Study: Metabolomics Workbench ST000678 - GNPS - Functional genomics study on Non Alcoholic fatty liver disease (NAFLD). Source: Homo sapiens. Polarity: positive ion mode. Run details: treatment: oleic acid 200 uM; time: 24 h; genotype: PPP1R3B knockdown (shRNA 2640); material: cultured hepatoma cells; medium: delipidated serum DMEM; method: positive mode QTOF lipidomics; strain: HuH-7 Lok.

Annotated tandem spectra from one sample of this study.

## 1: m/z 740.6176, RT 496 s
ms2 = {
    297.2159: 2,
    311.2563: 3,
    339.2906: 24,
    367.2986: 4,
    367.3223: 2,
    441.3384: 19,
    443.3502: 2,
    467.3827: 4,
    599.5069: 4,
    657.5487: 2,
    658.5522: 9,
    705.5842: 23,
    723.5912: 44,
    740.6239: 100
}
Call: Fragments: 723.5912 C47H79O5+, 339.2906 C21H39O3+. [M+NH4]+ of DG 18:1_26:6, C47H78O5 (rule-based lipid annotation).

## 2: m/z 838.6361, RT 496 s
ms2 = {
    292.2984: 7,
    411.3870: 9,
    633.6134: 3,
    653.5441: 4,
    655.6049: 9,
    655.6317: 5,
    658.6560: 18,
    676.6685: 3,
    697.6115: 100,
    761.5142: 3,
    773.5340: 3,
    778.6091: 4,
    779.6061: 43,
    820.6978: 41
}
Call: Peaks explained: 778.6091 C46H85NO6P+, 697.6115 C46H81O4+, 653.5441 C36H78O7P+, 292.2984 C20H38N+. PE 43:4, C48H88NO8P, [M+H]+; phosphatidylethanolamine by its class-specific fragments.

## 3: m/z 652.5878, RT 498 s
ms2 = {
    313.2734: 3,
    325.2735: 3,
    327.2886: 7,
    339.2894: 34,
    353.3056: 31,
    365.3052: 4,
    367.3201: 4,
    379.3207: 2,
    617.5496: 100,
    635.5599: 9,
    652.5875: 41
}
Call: Fragment formulas: 635.5599 C40H75O5+, 617.5496 C40H73O4+, 353.3056 C22H41O3+, 339.2894 C21H39O3+. diacylglycerol; DG 18:1_19:1; C40H74O5; [M+NH4]+.

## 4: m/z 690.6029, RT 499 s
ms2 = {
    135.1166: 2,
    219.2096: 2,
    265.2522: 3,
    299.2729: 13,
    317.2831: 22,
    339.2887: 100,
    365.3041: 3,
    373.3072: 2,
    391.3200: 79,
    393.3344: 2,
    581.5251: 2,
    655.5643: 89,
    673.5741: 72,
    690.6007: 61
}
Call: Assigned ions: 673.5741 C43H77O5+, 655.5643 C43H75O4+, 391.3200 C25H43O3+, 339.2887 C21H39O3+, 317.2831 C22H37O+, 299.2729 C22H35+. Fragments are those of a diacylglycerol. Mass fits DG 18:1_22:3, C43H76O5, as [M+NH4]+.

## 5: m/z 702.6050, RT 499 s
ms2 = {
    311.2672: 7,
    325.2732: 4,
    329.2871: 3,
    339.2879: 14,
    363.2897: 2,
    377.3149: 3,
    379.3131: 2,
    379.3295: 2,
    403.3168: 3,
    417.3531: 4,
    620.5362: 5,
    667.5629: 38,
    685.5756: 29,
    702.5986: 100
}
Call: Fragment formulas: 685.5756 C44H77O5+, 667.5629 C44H75O4+, 339.2879 C21H39O3+. diacylglycerol; DG 18:1_23:4; C44H76O5; [M+NH4]+.

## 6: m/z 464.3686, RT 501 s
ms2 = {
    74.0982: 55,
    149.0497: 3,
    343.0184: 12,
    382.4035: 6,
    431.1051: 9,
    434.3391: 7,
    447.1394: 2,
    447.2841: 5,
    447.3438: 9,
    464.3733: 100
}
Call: Not annotated.

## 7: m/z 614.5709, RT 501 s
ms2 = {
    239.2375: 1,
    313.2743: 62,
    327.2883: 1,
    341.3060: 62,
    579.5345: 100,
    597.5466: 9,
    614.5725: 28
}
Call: Peaks explained: 597.5466 C37H73O5+, 579.5345 C37H71O4+, 341.3060 C21H41O3+, 313.2743 C19H37O3+. diacylglycerol; DG 16:0_18:0; C37H72O5; [M+NH4]+.

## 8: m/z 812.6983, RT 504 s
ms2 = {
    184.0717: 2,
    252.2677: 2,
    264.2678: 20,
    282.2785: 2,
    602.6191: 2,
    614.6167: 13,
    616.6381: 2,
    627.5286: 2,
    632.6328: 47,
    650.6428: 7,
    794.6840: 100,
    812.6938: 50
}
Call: Peaks explained: 794.6840 C48H92NO7+, 650.6428 C42H84NO3+, 632.6328 C42H82NO2+, 264.2678 C18H34N+. C48H94NO8+; most likely C48H93NO8 as [M+H]+. No structure assigned. Likely class: Sphingolipids.

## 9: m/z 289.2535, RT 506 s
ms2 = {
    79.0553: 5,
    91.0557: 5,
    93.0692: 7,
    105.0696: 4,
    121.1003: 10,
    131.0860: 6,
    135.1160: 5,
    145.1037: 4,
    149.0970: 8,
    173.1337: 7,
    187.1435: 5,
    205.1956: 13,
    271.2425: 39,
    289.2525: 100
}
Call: Composition C20H33O+; not identified further.

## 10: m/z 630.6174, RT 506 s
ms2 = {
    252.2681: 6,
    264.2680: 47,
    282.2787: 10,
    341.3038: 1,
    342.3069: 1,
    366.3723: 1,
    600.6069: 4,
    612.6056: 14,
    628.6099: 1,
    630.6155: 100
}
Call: Peaks explained: 612.6056 C42H78NO+, 282.2787 C18H36NO+, 264.2680 C18H34N+. Composition C42H80NO2+; not identified further. Likely class: Sphingolipids.

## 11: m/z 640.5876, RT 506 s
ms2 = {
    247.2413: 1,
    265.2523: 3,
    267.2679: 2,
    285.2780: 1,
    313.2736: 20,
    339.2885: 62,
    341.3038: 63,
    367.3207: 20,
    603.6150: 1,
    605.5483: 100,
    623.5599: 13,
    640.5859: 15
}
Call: Fragments: 605.5483 C39H73O4+, 341.3038 C21H41O3+. Lipid: DG 18:0_18:1 (C39H74O5, [M+NH4]+).

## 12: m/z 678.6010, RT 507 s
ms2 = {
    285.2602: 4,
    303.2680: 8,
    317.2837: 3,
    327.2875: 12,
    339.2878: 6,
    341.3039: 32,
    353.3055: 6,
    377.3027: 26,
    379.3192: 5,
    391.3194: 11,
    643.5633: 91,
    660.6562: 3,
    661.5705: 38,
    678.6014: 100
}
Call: Fragments: 643.5633 C42H75O4+, 341.3039 C21H41O3+. Lipid: DG 39:3 (C42H76O5, [M+NH4]+).

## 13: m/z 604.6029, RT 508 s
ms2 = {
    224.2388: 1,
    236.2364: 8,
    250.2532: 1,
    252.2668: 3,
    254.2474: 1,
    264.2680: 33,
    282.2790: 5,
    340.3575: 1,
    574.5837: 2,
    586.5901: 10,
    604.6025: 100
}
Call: Assigned ions: 586.5901 C40H76NO+, 264.2680 C18H34N+. Composition C40H78NO2+; not identified further.

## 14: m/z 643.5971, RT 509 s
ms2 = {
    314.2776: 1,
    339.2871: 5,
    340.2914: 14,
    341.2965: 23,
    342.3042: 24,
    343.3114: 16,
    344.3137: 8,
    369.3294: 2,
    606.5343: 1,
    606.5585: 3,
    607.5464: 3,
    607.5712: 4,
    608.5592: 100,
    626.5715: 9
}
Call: Fragment formulas: 608.5592 C38H74NO4+, 343.3114 C23H39N2+, 341.2965 C23H37N2+. Best ion formula, uncertain: C38H79N2O5+.

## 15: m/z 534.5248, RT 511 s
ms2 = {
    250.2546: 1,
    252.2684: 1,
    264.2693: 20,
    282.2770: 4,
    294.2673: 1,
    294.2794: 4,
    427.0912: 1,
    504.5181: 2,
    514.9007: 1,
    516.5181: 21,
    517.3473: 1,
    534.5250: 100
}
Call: Fragments: 294.2794 C19H36NO+, 264.2693 C18H34N+, 252.2684 C17H34N+. Fragments are those of a ceramide. Mass fits Cer 18:1;O2/17:0, C35H69NO3, as [M+H-H2O]+.

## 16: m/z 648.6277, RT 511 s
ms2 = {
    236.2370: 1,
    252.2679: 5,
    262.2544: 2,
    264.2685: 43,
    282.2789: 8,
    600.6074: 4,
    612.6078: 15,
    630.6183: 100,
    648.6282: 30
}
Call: Main product ions: 630.6183 C42H80NO2+, 612.6078 C42H78NO+, 600.6074 C41H78NO+, 282.2789 C18H36NO+, 264.2685 C18H34N+, 252.2679 C17H34N+. Fragments are those of a ceramide. Mass fits Cer 18:1;O2/24:1, C42H81NO3, as [M+H]+. Double-bond positions are not determined.

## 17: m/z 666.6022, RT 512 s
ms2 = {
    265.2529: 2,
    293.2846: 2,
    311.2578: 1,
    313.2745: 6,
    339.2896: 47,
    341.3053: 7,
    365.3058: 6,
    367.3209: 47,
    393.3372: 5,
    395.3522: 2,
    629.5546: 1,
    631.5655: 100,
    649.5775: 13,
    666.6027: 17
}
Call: Assigned ions: 631.5655 C41H75O4+, 367.3209 C23H43O3+. Fragments are those of a diacylglycerol. Mass fits DG 18:1_20:1, C41H76O5, as [M+NH4]+.

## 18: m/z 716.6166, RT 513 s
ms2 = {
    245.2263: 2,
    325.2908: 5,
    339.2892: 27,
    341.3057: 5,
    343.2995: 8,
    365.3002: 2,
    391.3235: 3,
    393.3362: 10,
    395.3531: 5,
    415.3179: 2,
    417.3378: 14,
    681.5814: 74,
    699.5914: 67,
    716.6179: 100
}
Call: Assigned ions: 699.5914 C45H79O5+, 681.5814 C45H77O4+. diacylglycerol; DG 42:5; C45H78O5; [M+NH4]+.

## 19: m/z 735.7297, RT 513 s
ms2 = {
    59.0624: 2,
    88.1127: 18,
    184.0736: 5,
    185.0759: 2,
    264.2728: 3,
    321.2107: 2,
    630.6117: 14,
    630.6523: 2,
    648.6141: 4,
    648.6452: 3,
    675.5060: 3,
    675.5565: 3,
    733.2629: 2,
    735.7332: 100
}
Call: Unassigned.

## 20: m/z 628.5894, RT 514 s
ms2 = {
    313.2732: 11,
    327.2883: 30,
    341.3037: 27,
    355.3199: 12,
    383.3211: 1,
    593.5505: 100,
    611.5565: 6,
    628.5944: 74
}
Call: Main product ions: 611.5565 C38H75O5+, 593.5505 C38H73O4+, 355.3199 C22H43O3+, 341.3037 C21H41O3+, 327.2883 C20H39O3+, 313.2732 C19H37O3+. Level 3: DG 35:0 | C38H74O5 | [M+NH4]+.

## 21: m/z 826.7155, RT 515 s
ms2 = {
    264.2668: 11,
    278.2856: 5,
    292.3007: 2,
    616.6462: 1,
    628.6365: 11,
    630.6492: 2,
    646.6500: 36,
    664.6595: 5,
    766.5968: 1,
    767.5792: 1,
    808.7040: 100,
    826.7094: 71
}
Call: Main product ions: 808.7040 C49H94NO7+, 646.6500 C43H84NO2+, 264.2668 C18H34N+. C49H96NO8+; most likely C49H95NO8 as [M+H]+. No structure assigned. Likely class: Sphingolipids.

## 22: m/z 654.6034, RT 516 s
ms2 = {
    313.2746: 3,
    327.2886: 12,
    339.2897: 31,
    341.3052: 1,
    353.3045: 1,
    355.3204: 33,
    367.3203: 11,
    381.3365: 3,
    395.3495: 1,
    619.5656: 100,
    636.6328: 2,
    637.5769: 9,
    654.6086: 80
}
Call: Fragments: 619.5656 C40H75O4+, 355.3204 C22H43O3+, 339.2897 C21H39O3+. Fragments are those of a diacylglycerol. Mass fits DG 37:1, C40H76O5, as [M+NH4]+.

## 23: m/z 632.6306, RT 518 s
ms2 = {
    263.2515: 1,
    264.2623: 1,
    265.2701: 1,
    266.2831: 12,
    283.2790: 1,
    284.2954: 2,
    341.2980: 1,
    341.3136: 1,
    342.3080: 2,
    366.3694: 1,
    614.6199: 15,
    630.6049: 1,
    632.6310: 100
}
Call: Fragments: 614.6199 C42H80NO+, 284.2954 C18H38NO+, 266.2831 C18H36N+. Composition C42H82NO2+; not identified further.
Possible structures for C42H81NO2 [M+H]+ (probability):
N-[(E,2S,3R)-3-hydroxyoctadec-4-en-2-yl]tetracos-15-enamide, CCCCCCCCC=CCCCCCCCCCCCCCC(=O)NC(C)C(O)C=CCCCCCCCCCCCCC (30%)
CCCCCCCCC=CCCCCCCCCCCCCCC(=O)NCCC(O)C=CCCCCCCCCCCCCC (in silico) (3%)
N-[(E,2R)-1-hydroxyoctadec-4-en-2-yl]tetracos-15-enamide, CCCCCCCCC=CCCCCCCCCCCCCCC(=O)NC(CO)CC=CCCCCCCCCCCCCC (3%)
other (64%)

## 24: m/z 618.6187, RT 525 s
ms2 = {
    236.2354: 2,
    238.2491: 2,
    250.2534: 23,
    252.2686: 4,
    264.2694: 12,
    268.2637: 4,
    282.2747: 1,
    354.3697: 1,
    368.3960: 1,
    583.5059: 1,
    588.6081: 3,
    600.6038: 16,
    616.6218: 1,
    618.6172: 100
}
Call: Assigned ions: 600.6038 C41H78NO+, 264.2694 C18H34N+, 250.2534 C17H32N+. Composition C41H80NO2+; not identified further. Likely class: Sphingolipids.

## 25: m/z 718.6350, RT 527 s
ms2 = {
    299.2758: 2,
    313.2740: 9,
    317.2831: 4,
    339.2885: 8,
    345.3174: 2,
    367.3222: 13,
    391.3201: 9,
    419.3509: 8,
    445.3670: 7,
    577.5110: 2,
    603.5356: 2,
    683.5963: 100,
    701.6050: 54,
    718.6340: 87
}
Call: Main product ions: 701.6050 C45H81O5+, 683.5963 C45H79O4+, 419.3509 C27H47O3+, 391.3201 C25H43O3+, 339.2885 C21H39O3+, 313.2740 C19H37O3+. Best ion formula, uncertain: C45H84NO5+.

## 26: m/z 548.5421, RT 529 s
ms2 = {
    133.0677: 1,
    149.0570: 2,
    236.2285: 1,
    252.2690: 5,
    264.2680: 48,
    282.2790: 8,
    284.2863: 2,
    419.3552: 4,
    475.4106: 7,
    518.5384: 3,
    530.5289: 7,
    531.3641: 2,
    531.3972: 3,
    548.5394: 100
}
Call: Fragments: 530.5289 C36H68NO+, 282.2790 C18H36NO+, 264.2680 C18H34N+. Lipid: Cer 18:1;O2/18:0 (C36H71NO3, [M+H-H2O]+).

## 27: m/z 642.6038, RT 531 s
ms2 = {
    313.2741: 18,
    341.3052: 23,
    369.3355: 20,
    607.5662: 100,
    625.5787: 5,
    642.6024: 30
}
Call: Assigned ions: 607.5662 C39H75O4+, 341.3052 C21H41O3+. DG 36:0, C39H76O5, [M+NH4]+; diacylglycerol by its class-specific fragments.

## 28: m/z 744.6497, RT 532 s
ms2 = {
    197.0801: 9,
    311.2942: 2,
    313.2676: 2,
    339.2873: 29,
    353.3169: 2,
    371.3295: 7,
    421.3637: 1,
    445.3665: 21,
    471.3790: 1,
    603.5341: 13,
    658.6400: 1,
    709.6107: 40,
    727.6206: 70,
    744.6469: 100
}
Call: Fragments: 727.6206 C47H83O5+, 709.6107 C47H81O4+, 339.2873 C21H39O3+. [M+NH4]+ of DG 18:1_26:4, C47H82O5 (rule-based lipid annotation).

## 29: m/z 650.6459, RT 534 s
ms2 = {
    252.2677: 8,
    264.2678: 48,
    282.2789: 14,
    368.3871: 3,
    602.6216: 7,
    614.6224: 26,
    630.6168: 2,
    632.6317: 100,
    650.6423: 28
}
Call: Lipid: Cer 18:1;O2/24:0 (C42H83NO3, [M+H]+).

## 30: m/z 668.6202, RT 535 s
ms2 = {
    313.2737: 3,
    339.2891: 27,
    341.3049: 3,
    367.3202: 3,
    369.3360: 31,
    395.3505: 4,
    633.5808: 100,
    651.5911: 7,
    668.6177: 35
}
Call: Main product ions: 633.5808 C41H77O4+, 369.3360 C23H45O3+. Fragments are those of a diacylglycerol. Mass fits DG 18:1_20:0, C41H78O5, as [M+NH4]+.
